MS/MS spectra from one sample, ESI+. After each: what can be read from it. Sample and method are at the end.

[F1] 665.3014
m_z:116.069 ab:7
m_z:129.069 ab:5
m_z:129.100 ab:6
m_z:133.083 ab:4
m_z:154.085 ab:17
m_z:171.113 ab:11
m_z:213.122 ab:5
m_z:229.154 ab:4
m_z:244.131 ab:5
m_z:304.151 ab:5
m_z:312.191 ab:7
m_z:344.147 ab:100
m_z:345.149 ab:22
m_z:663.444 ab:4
No confident match or formula. RT 7.0 min.

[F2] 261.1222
m_z:96.043 ab:4 assignment:C5H6NO+
m_z:98.058 ab:19 assignment:C5H8NO+
m_z:107.047 ab:100 assignment:C7H7O+ hydroxybenzyl
m_z:108.051 ab:7
m_z:113.069 ab:9 assignment:C5H9N2O+
m_z:119.047 ab:9 assignment:C8H7O+
m_z:136.074 ab:56 assignment:C8H10NO+ tyrosine immonium
m_z:137.078 ab:5
m_z:147.044 ab:4 assignment:C9H7O2+
m_z:153.064 ab:4 assignment:C7H9N2O2+ (*C1NC(=O)C2CCCN2C1=O)
m_z:154.072 ab:23
m_z:155.080 ab:23 assignment:C7H11N2O2+ (*C1NC(=O)C2CCCN2C1=O)
m_z:188.106 ab:3 assignment:C12H14NO+
m_z:261.122 ab:9 assignment:precursor
Putatively cyclo(tyrosyl-prolyl) (C14H16N2O3, [M+H]+): O=C1NC(Cc2ccc(O)cc2)C(=O)N2CCCC12 A positional isomer or stereoisomer could give the same spectrum. Compound class: Organic acids and derivatives > Carboxylic acids and derivatives. RT 2.2 min.

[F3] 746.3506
m_z:167.081 ab:7 assignment:C8H11N2O2+
m_z:217.134 ab:41
m_z:218.138 ab:7
m_z:226.155 ab:21
m_z:244.165 ab:75
m_z:245.169 ab:11
m_z:259.075 ab:21
m_z:356.127 ab:8
m_z:411.204 ab:8
m_z:475.201 ab:7
m_z:488.287 ab:8
m_z:682.354 ab:35
m_z:683.357 ab:19
m_z:746.353 ab:100 assignment:precursor
Ion C35H52N7O9S+, likely [M+H]+ of C35H51N7O9S; structure open. Class: Polypeptides. Estimated probability 0.95. RT 3.9 min.
Candidates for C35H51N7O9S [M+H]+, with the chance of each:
  CS(=O)CCC(NC(=O)C1CCC(=O)N1)C(=O)N1CCCC1C(=O)NC(Cc1ccccc1)C(=O)N1CCCC1C(=O)NC(CCCCN)C(=O)O (in silico) (20%)
  not listed (80%)

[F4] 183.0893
m_z:115.052 ab:60 assignment:C9H7+
m_z:116.056 ab:6
m_z:128.060 ab:1
m_z:129.069 ab:1
m_z:140.048 ab:2 assignment:C10H6N+
m_z:141.055 ab:3
m_z:142.064 ab:7 assignment:C10H8N+
m_z:154.063 ab:2
m_z:156.080 ab:1
m_z:167.060 ab:2
m_z:168.068 ab:9
m_z:169.071 ab:2
m_z:181.075 ab:3
m_z:183.091 ab:100 assignment:precursor
Best structure, with high confidence: Harman, Cc1nccc2c1[nH]c1ccccc12 (C12H10N2, [M+H]+). Class: Harmala alkaloids. Estimated probability 0.93. RT 4.1 min.
Candidates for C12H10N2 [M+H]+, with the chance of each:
  Harman, Cc1nccc2c1[nH]c1ccccc12 (93%)
  not listed (7%)

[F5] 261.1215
m_z:96.042 ab:3
m_z:98.058 ab:23 assignment:C5H8NO+
m_z:107.047 ab:100 assignment:C7H7O+ hydroxybenzyl
m_z:108.051 ab:7
m_z:113.069 ab:13 assignment:C5H9N2O+
m_z:119.048 ab:8 assignment:C8H7O+
m_z:136.074 ab:73 assignment:C8H10NO+ tyrosine immonium
m_z:137.077 ab:5
m_z:147.043 ab:6 assignment:C9H7O2+
m_z:153.066 ab:4 assignment:C7H9N2O2+ (*C1NC(=O)C2CCCN2C1=O)
m_z:154.072 ab:25
m_z:155.080 ab:16 assignment:C7H11N2O2+ (*C1NC(=O)C2CCCN2C1=O)
m_z:192.092 ab:5
m_z:261.123 ab:11 assignment:precursor
Level 2: cyclo(tyrosyl-prolyl) | C14H16N2O3 | [M+H]+ | N12CCCC1C(=O)NC(Cc1ccc(O)cc1)C2=O. Compound class: Organic acids and derivatives / Carboxylic acids and derivatives. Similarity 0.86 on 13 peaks. RT 2.3 min.

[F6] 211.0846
m_z:98.057 ab:5
m_z:115.053 ab:24
m_z:139.053 ab:4
m_z:140.048 ab:13
m_z:142.064 ab:6
m_z:166.064 ab:7 assignment:C12H8N+
m_z:167.060 ab:22 assignment:C11H7N2+
m_z:168.068 ab:11
m_z:169.076 ab:89 assignment:C11H9N2+
m_z:170.078 ab:6
m_z:192.068 ab:8
m_z:193.076 ab:75 assignment:C13H9N2+
m_z:194.079 ab:9
m_z:211.086 ab:100 assignment:precursor
Level 3: C13H10N2O | [M+H]+ | 1-acetyl beta carboline or isomer | CC(=O)c1nccc2c1[nH]c1ccccc12. Belongs to Alkaloids and derivatives > Harmala alkaloids. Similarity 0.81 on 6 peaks. RT 7.1 min.

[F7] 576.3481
m_z:110.070 ab:58 assignment:C5H8N3+
m_z:116.069 ab:28 assignment:C5H10NO2+
m_z:178.134 ab:17
m_z:183.149 ab:56 assignment:C10H19N2O+
m_z:211.144 ab:88 assignment:C11H19N2O2+
m_z:223.155 ab:100
m_z:224.158 ab:10
m_z:229.155 ab:12
m_z:251.150 ab:96
m_z:252.153 ab:13
m_z:326.207 ab:63
m_z:327.210 ab:11
m_z:461.286 ab:20
m_z:576.350 ab:61 assignment:precursor
Ion C28H46N7O6+, likely [M+H]+ of C28H45N7O6; structure open. Class: Polypeptides. Estimated probability 1.00. RT 4.7 min.
Candidates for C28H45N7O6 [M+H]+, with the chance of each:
  CC(C)CC(NC(=O)C1CCCN1C(=O)C(CC(C)C)NC(=O)C(N)Cc1cnc[nH]1)C(=O)N1CCCC1C(=O)O (13%)
  CCC(C)C(NC(=O)C1CCCN1C(=O)C(NC(=O)C(N)Cc1cnc[nH]1)C(C)CC)C(=O)N1CCCC1C(=O)O (in silico) (4%)
  CCC(C)C(NC(=O)C(N)Cc1cnc[nH]1)C(=O)N1CCCC1C(=O)NC(CC(C)C)C(=O)N1CCCC1C(=O)O (in silico) (3%)
  not listed (80%)

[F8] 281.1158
m_z:105.032 ab:9 assignment:C7H5O+
m_z:110.069 ab:8
m_z:115.053 ab:9 assignment:C9H7+
m_z:190.076 ab:7
m_z:191.085 ab:56 assignment:C15H11+
m_z:192.093 ab:82
m_z:193.097 ab:16
m_z:202.077 ab:21
m_z:203.086 ab:37 assignment:C16H11+
m_z:204.092 ab:17
m_z:205.100 ab:16 assignment:C16H13+
m_z:220.088 ab:100
m_z:221.091 ab:17
m_z:235.112 ab:12 assignment:C17H15O+
xenofuranone, C18H16O3, [M+H]+, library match (level 2). SMILES COC1=C(c2ccccc2)C(Cc2ccccc2)OC1=O. (Organoheterocyclic compounds > Dihydrofurans). RT 1.6 min.

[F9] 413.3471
m_z:112.086 ab:9 assignment:C5H10N3+
m_z:114.102 ab:5 assignment:C5H12N3+
m_z:115.085 ab:6 assignment:C5H11N2O+
m_z:116.069 ab:20 assignment:C5H10NO2+
m_z:130.096 ab:5 assignment:C5H12N3O+
m_z:158.092 ab:32 assignment:C6H12N3O2+
m_z:175.118 ab:23 assignment:C6H15N4O2+
m_z:212.237 ab:4
m_z:256.263 ab:4 assignment:C16H34NO+
m_z:261.112 ab:5
m_z:354.300 ab:14 assignment:C21H40NO3+
m_z:396.320 ab:12 assignment:C22H42N3O3+
m_z:397.325 ab:3
m_z:413.348 ab:100 assignment:precursor
C22H44N4O3, [M+H]+: C16:0 N-Acyl Arginine or an isomer (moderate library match). CCCCCCCCCCCCCCCC(=O)NC(CCCN=C(N)N)C(=O)O Branching and double-bond position are not determined by this spectrum. RT 10.2 min.

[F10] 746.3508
m_z:147.112 ab:14 assignment:C6H15N2O2+
m_z:217.133 ab:39
m_z:226.155 ab:16
m_z:244.165 ab:66
m_z:245.127 ab:6
m_z:245.167 ab:7
m_z:259.074 ab:17
m_z:292.130 ab:8
m_z:356.127 ab:6
m_z:475.201 ab:8
m_z:488.286 ab:6
m_z:682.354 ab:35
m_z:683.360 ab:11
m_z:746.354 ab:100 assignment:precursor
Ion C35H52N7O9S+, likely [M+H]+ of C35H51N7O9S; structure open. Class: Polypeptides. Estimated probability 0.95. RT 4.0 min.
Candidates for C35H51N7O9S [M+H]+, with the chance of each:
  CS(=O)CCC(NC(=O)C1CCC(=O)N1)C(=O)N1CCCC1C(=O)NC(Cc1ccccc1)C(=O)N1CCCC1C(=O)NC(CCCCN)C(=O)O (in silico) (20%)
  not listed (80%)

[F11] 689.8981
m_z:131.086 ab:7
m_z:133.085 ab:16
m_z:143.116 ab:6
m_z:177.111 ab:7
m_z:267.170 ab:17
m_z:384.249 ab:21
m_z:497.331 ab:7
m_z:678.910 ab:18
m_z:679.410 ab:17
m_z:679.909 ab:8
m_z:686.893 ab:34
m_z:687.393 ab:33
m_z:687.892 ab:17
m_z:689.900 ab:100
Not annotated. RT 9.5 min.

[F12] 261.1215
m_z:96.042 ab:5 assignment:C5H6NO+
m_z:98.058 ab:22 assignment:C5H8NO+
m_z:107.047 ab:100 assignment:C7H7O+ hydroxybenzyl
m_z:108.050 ab:5
m_z:113.069 ab:12 assignment:C5H9N2O+
m_z:119.048 ab:9 assignment:C8H7O+
m_z:136.074 ab:69 assignment:C8H10NO+ tyrosine immonium
m_z:137.078 ab:7
m_z:147.043 ab:4 assignment:C9H7O2+
m_z:153.065 ab:3 assignment:C7H9N2O2+ (*C1NC(=O)C2CCCN2C1=O)
m_z:154.072 ab:22
m_z:155.080 ab:21 assignment:C7H11N2O2+ (*C1NC(=O)C2CCCN2C1=O)
m_z:188.107 ab:3 assignment:C12H14NO+
m_z:261.123 ab:13 assignment:precursor
[M+H]+, C14H16N2O3, O=C1NC(Cc2ccc(O)cc2)C(=O)N2CCCC12, cyclo(tyrosyl-prolyl) [level 2] Isomers are not excluded. Compound class: Carboxylic acids and derivatives. RT 2.4 min.

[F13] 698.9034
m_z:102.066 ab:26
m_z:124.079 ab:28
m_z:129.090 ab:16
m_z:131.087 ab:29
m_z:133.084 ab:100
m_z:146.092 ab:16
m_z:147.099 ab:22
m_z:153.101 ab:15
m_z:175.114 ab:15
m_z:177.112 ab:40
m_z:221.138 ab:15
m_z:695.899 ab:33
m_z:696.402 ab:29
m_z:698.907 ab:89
Unknown. RT 8.4 min.

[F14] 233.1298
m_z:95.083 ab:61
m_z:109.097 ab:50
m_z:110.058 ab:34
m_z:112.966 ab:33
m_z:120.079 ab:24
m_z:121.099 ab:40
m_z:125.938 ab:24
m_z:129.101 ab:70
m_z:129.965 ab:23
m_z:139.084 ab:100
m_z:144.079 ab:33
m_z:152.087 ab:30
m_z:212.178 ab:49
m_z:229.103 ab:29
Not annotated. RT 6.1 min.

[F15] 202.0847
m_z:115.053 ab:14 assignment:C9H7+
m_z:117.056 ab:100
m_z:118.063 ab:46 assignment:C8H8N+
m_z:128.060 ab:40
m_z:129.069 ab:50 assignment:C10H9+
m_z:130.064 ab:42 assignment:C9H8N+
m_z:132.080 ab:17 assignment:C9H10N+
m_z:143.072 ab:54
m_z:146.059 ab:23 assignment:C9H8NO+
m_z:154.064 ab:18 assignment:C11H8N+
m_z:156.080 ab:76 assignment:C11H10N+
m_z:157.086 ab:28
m_z:158.095 ab:25 assignment:C11H12N+
m_z:184.075 ab:15 assignment:C12H10NO+
Composition C12H12NO2+; not identified further. Estimated probability 0.91. RT 3.0 min.

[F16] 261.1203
m_z:96.042 ab:3
m_z:98.058 ab:24 assignment:C5H8NO+
m_z:107.047 ab:100 assignment:C7H7O+
m_z:108.051 ab:8
m_z:113.069 ab:12 assignment:C5H9N2O+
m_z:119.048 ab:10 assignment:C8H7O+
m_z:136.074 ab:73 assignment:C8H10NO+
m_z:137.077 ab:7
m_z:147.043 ab:4 assignment:C9H7O2+
m_z:153.065 ab:4
m_z:154.072 ab:22
m_z:155.080 ab:20 assignment:C7H11N2O2+
m_z:233.129 ab:2
m_z:261.124 ab:13
cyclo(tyrosyl-prolyl), O=C1NC(Cc2ccc(O)cc2)C(=O)N2CCCC12 or a close isomer (C14H16N2O3, [M+H]+). Class: Carboxylic acids and derivatives. Estimated probability 0.91. RT 2.4 min.
Candidates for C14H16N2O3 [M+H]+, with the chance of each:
  cyclo(tyrosyl-prolyl), O=C1NC(Cc2ccc(O)cc2)C(=O)N2CCCC12 (91%)
  not listed (9%)

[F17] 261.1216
m_z:98.058 ab:33 assignment:C5H8NO+
m_z:103.019 ab:4
m_z:107.047 ab:100 assignment:C7H7O+
m_z:108.051 ab:8
m_z:113.070 ab:13 assignment:C5H9N2O+
m_z:116.069 ab:3
m_z:119.048 ab:12 assignment:C8H7O+
m_z:136.074 ab:73 assignment:C8H10NO+
m_z:137.077 ab:8
m_z:147.043 ab:5 assignment:C9H7O2+
m_z:154.073 ab:23
m_z:155.081 ab:25 assignment:C7H11N2O2+
m_z:220.089 ab:5
m_z:261.124 ab:13 assignment:precursor
Level 3: C14H16N2O3 | [M+H]+ | cyclo(tyrosyl-prolyl) or isomer | O=C1NC(Cc2ccc(O)cc2)C(=O)N2CCCC12. (Organic acids and derivatives > Carboxylic acids and derivatives). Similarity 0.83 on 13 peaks. RT 1.7 min.

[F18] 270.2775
m_z:95.084 ab:100 assignment:C7H11+
m_z:96.087 ab:4
m_z:97.099 ab:15 assignment:C7H13+
m_z:100.074 ab:6 assignment:C5H10NO+
m_z:109.099 ab:34 assignment:C8H13+
m_z:111.116 ab:5 assignment:C8H15+
m_z:123.115 ab:13 assignment:C9H15+
m_z:210.221 ab:49 assignment:C14H28N+
m_z:211.225 ab:4
m_z:228.232 ab:5 assignment:C14H30NO+
m_z:252.231 ab:6
m_z:252.268 ab:96 assignment:C17H34N+
m_z:253.272 ab:11
m_z:267.193 ab:4
C17H36NO+ fits the precursor and fragments; [M+H]+ of C17H35NO. Structure not assigned. RT 9.6 min.

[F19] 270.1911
m_z:97.966 ab:13
m_z:98.057 ab:40
m_z:110.058 ab:12 assignment:C6H8NO+
m_z:113.107 ab:10 assignment:C6H13N2+
m_z:138.126 ab:17 assignment:C9H16N+
m_z:139.038 ab:9
m_z:141.101 ab:16 assignment:C7H13N2O+
m_z:144.080 ab:19 assignment:C10H10N+
m_z:183.149 ab:88 assignment:C10H19N2O+
m_z:211.144 ab:100 assignment:C11H19N2O2+
m_z:212.148 ab:16
m_z:267.195 ab:43
m_z:268.200 ab:12
m_z:270.193 ab:38 assignment:precursor
Ion C12H24N5O2+, likely [M+H]+ of C12H23N5O2; structure open. Class: Carboxylic acids and derivatives. Estimated probability 0.95. RT 1.7 min.
Candidates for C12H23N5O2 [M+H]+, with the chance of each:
  cyclo(L-Leu-Arg), CC(C)CC1NC(=O)C(CCCNC(=N)N)NC1=O (49%)
  CCC(C)C1NC(=O)C(CCCNC(=N)N)NC1=O (in silico) (7%)
  not listed (44%)

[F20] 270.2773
m_z:95.084 ab:57 assignment:C7H11+
m_z:96.087 ab:5
m_z:97.099 ab:13 assignment:C7H13+
m_z:98.094 ab:2
m_z:100.074 ab:2
m_z:109.100 ab:19 assignment:C8H13+
m_z:111.115 ab:3
m_z:123.116 ab:6 assignment:C9H15+
m_z:137.131 ab:3
m_z:210.221 ab:11 assignment:C14H28N+
m_z:252.232 ab:3
m_z:252.268 ab:100 assignment:C17H34N+
m_z:253.271 ab:16
m_z:270.278 ab:2 assignment:precursor
Best formula C17H35NO as [M+H]+; not identified further. RT 9.7 min.

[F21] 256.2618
m_z:95.084 ab:62 assignment:C7H11+
m_z:96.087 ab:11
m_z:97.100 ab:24 assignment:C7H13+
m_z:105.070 ab:14
m_z:107.082 ab:12
m_z:109.099 ab:42 assignment:C8H13+
m_z:117.068 ab:16
m_z:123.117 ab:13 assignment:C9H15+
m_z:136.082 ab:9
m_z:196.205 ab:47 assignment:C13H26N+
m_z:197.209 ab:14
m_z:238.251 ab:100 assignment:C16H32N+
m_z:239.252 ab:10
m_z:253.179 ab:10
Best ion formula, uncertain: C16H34NO+. Estimated probability 0.89. RT 9.1 min.

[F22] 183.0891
m_z:97.967 ab:1
m_z:115.052 ab:54 assignment:C9H7+
m_z:116.055 ab:5
m_z:128.060 ab:1
m_z:129.068 ab:2
m_z:140.049 ab:2
m_z:141.056 ab:3
m_z:142.064 ab:8 assignment:C10H8N+
m_z:154.064 ab:1
m_z:156.079 ab:2
m_z:167.061 ab:2
m_z:168.068 ab:9
m_z:181.075 ab:3
m_z:183.091 ab:100 assignment:precursor
Best structure, with high confidence: Harman, Cc1nccc2c1[nH]c1ccccc12 (C12H10N2, [M+H]+). Class: Harmala alkaloids. Estimated probability 0.93. RT 4.2 min.
Candidates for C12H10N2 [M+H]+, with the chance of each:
  Harman, Cc1nccc2c1[nH]c1ccccc12 (93%)
  not listed (7%)

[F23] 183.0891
m_z:97.967 ab:2
m_z:115.053 ab:67 assignment:C9H7+
m_z:116.055 ab:4
m_z:128.060 ab:1
m_z:129.068 ab:1
m_z:140.048 ab:3
m_z:141.056 ab:5
m_z:142.064 ab:9 assignment:C10H8N+
m_z:154.064 ab:2
m_z:156.081 ab:1
m_z:167.060 ab:2
m_z:168.068 ab:11
m_z:181.075 ab:1
m_z:183.091 ab:100 assignment:precursor
Best structure, with high confidence: Harman, Cc1nccc2c1[nH]c1ccccc12 (C12H10N2, [M+H]+). Class: Harmala alkaloids. Estimated probability 0.92. RT 4.1 min.
Candidates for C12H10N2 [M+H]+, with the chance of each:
  Harman, Cc1nccc2c1[nH]c1ccccc12 (92%)
  not listed (8%)

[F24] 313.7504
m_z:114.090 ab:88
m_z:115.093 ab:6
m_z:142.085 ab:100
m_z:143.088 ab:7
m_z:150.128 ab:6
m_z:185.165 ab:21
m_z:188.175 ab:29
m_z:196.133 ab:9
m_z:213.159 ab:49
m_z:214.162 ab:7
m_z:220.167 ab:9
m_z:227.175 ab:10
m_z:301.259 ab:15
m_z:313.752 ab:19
Not annotated. RT 4.6 min.

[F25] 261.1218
m_z:96.043 ab:3
m_z:98.058 ab:24 assignment:C5H8NO+
m_z:107.047 ab:100 assignment:C7H7O+ hydroxybenzyl
m_z:108.051 ab:6
m_z:113.069 ab:11 assignment:C5H9N2O+
m_z:119.047 ab:13 assignment:C8H7O+
m_z:136.074 ab:68 assignment:C8H10NO+ tyrosine immonium
m_z:137.077 ab:7
m_z:147.042 ab:4 assignment:C9H7O2+
m_z:154.072 ab:25
m_z:155.080 ab:20 assignment:C7H11N2O2+ (*C1NC(=O)C2CCCN2C1=O)
m_z:188.107 ab:3 assignment:C12H14NO+
m_z:233.128 ab:5 assignment:C13H17N2O2+
m_z:261.124 ab:11 assignment:precursor
[M+H]+, C14H16N2O3, O=C1NC(Cc2ccc(O)cc2)C(=O)N2CCCC12, cyclo(tyrosyl-prolyl) [level 2] No standard was run, so an isomer is possible. (Carboxylic acids and derivatives). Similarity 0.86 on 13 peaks. RT 2.4 min.

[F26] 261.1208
m_z:96.043 ab:4
m_z:98.058 ab:28 assignment:C5H8NO+
m_z:107.047 ab:100 assignment:C7H7O+ hydroxybenzyl
m_z:108.051 ab:8
m_z:113.069 ab:15 assignment:C5H9N2O+
m_z:119.048 ab:11 assignment:C8H7O+
m_z:136.074 ab:70 assignment:C8H10NO+ tyrosine immonium
m_z:137.077 ab:8
m_z:147.043 ab:6 assignment:C9H7O2+
m_z:153.065 ab:5 assignment:C7H9N2O2+ (*C1NC(=O)C2CCCN2C1=O)
m_z:154.073 ab:23
m_z:155.080 ab:19 assignment:C7H11N2O2+ (*C1NC(=O)C2CCCN2C1=O)
m_z:233.128 ab:4 assignment:C13H17N2O2+
m_z:261.123 ab:11 assignment:precursor
[M+H]+, C14H16N2O3, c1(CC2NC(=O)C3CCCN3C2=O)ccc(O)cc1, cyclo(tyrosyl-prolyl) [level 2] A positional isomer or stereoisomer could give the same spectrum. (Organic acids and derivatives > Carboxylic acids and derivatives). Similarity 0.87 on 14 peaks. RT 2.3 min.

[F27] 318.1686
m_z:95.084 ab:5 assignment:C7H11+
m_z:102.053 ab:7 assignment:C4H8NO2+
m_z:115.053 ab:13 assignment:C9H7+
m_z:116.055 ab:3
m_z:127.056 ab:3
m_z:128.059 ab:10
m_z:129.069 ab:100 assignment:C10H9+
m_z:129.101 ab:13
m_z:130.072 ab:11
m_z:131.077 ab:3
m_z:132.079 ab:5 assignment:C9H10N+
m_z:157.065 ab:12 assignment:C11H9O+
m_z:189.090 ab:4
m_z:222.160 ab:2
Composition C18H24NO4+; not identified further. Estimated probability 0.99. RT 7.9 min.

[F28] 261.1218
m_z:96.043 ab:5 assignment:C5H6NO+
m_z:98.059 ab:26 assignment:C5H8NO+
m_z:107.047 ab:100 assignment:C7H7O+ hydroxybenzyl
m_z:108.051 ab:8
m_z:113.069 ab:14 assignment:C5H9N2O+
m_z:116.068 ab:4
m_z:119.048 ab:13 assignment:C8H7O+
m_z:136.074 ab:67 assignment:C8H10NO+ tyrosine immonium
m_z:137.077 ab:7
m_z:147.042 ab:6 assignment:C9H7O2+
m_z:154.073 ab:22
m_z:155.080 ab:18 assignment:C7H11N2O2+ (*C1NC(=O)C2CCCN2C1=O)
m_z:192.093 ab:5
m_z:261.124 ab:11 assignment:precursor
Neutral formula C14H16N2O3 ([M+H]+); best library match cyclo(tyrosyl-prolyl), SMILES O=C1NC(Cc2ccc(O)cc2)C(=O)N2CCCC12. No standard was run, so an isomer is possible. (Organic acids and derivatives / Carboxylic acids and derivatives). RT 1.7 min.

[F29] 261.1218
m_z:98.058 ab:28 assignment:C5H8NO+
m_z:107.047 ab:100 assignment:C7H7O+
m_z:108.051 ab:8
m_z:113.069 ab:9 assignment:C5H9N2O+
m_z:119.048 ab:10 assignment:C8H7O+
m_z:130.084 ab:4
m_z:136.074 ab:65 assignment:C8H10NO+
m_z:137.077 ab:6
m_z:147.042 ab:4 assignment:C9H7O2+
m_z:154.073 ab:23
m_z:155.081 ab:13 assignment:C7H11N2O2+
m_z:188.107 ab:4 assignment:C12H14NO+
m_z:191.085 ab:4
m_z:261.124 ab:14
[M+H]+ of C14H16N2O3. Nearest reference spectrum cyclo(tyrosyl-prolyl), O=C1NC(Cc2ccc(O)cc2)C(=O)N2CCCC12; the fit is partial, so an isomer is as likely. (Carboxylic acids and derivatives). RT 1.7 min.

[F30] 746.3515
m_z:147.112 ab:7 assignment:C6H15N2O2+
m_z:217.134 ab:39
m_z:218.137 ab:8
m_z:226.154 ab:12 assignment:C11H20N3O2+
m_z:244.165 ab:69
m_z:245.126 ab:6 assignment:C14H17N2O2+
m_z:245.167 ab:8
m_z:259.074 ab:16
m_z:292.128 ab:7
m_z:475.202 ab:8
m_z:488.285 ab:10
m_z:682.355 ab:34
m_z:683.357 ab:14
m_z:746.354 ab:100 assignment:precursor
Ion C35H52N7O9S+, likely [M+H]+ of C35H51N7O9S; structure open. Class: Polypeptides. Estimated probability 0.96. RT 4.0 min.
Candidates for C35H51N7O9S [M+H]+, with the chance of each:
  CS(=O)CCC(NC(=O)C1CCC(=O)N1)C(=O)N1CCCC1C(=O)NC(Cc1ccccc1)C(=O)N1CCCC1C(=O)NC(CCCCN)C(=O)O (in silico) (20%)
  not listed (80%)

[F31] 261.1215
m_z:98.059 ab:18 assignment:C5H8NO+
m_z:107.047 ab:100 assignment:C7H7O+ hydroxybenzyl
m_z:108.051 ab:7
m_z:113.069 ab:14 assignment:C5H9N2O+
m_z:119.048 ab:12 assignment:C8H7O+
m_z:136.074 ab:75 assignment:C8H10NO+ tyrosine immonium
m_z:137.077 ab:7
m_z:147.043 ab:5 assignment:C9H7O2+
m_z:153.065 ab:4 assignment:C7H9N2O2+ (*C1NC(=O)C2CCCN2C1=O)
m_z:154.072 ab:24
m_z:155.079 ab:21 assignment:C7H11N2O2+ (*C1NC(=O)C2CCCN2C1=O)
m_z:188.106 ab:4 assignment:C12H14NO+
m_z:233.127 ab:4 assignment:C13H17N2O2+
m_z:261.123 ab:13 assignment:precursor
[M+H]+ of cyclo(tyrosyl-prolyl) (C14H16N2O3); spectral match. O=C1NC(Cc2ccc(O)cc2)C(=O)N2CCCC12. Compound class: Organic acids and derivatives / Carboxylic acids and derivatives. RT 2.4 min.

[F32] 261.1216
m_z:98.058 ab:27 assignment:C5H8NO+
m_z:107.047 ab:100 assignment:C7H7O+
m_z:108.051 ab:9
m_z:113.070 ab:17 assignment:C5H9N2O+
m_z:119.048 ab:12 assignment:C8H7O+
m_z:136.074 ab:61 assignment:C8H10NO+
m_z:147.044 ab:6 assignment:C9H7O2+
m_z:153.066 ab:6 assignment:C7H9N2O2+
m_z:154.073 ab:21
m_z:155.080 ab:24 assignment:C7H11N2O2+
m_z:191.087 ab:5
m_z:192.092 ab:5
m_z:220.087 ab:5
m_z:261.122 ab:10 assignment:precursor
[M+H]+ of C14H16N2O3. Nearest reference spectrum cyclo(tyrosyl-prolyl), O=C1NC(Cc2ccc(O)cc2)C(=O)N2CCCC12; the fit is partial, so an isomer is as likely. Belongs to Organic acids and derivatives > Carboxylic acids and derivatives. RT 1.6 min.

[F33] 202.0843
m_z:115.052 ab:21 assignment:C9H7+
m_z:117.055 ab:100
m_z:117.932 ab:18
m_z:118.062 ab:80 assignment:C8H8N+
m_z:128.061 ab:74
m_z:129.069 ab:77 assignment:C10H9+
m_z:130.064 ab:38 assignment:C9H8N+
m_z:142.063 ab:18 assignment:C10H8N+
m_z:143.070 ab:38
m_z:146.058 ab:26 assignment:C9H8NO+
m_z:155.061 ab:16
m_z:156.080 ab:83 assignment:C11H10N+
m_z:157.086 ab:17
m_z:184.073 ab:18 assignment:C12H10NO+
Ion C12H12NO2+, likely [M+H]+ of C12H11NO2; structure open. Estimated probability 0.78. RT 2.9 min.

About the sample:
Species: Xenorhabdus
MS platform: impact
Preparation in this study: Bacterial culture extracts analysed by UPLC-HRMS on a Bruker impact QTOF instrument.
Dataset: Xenorhabdus Photorhabdus GoetheUni
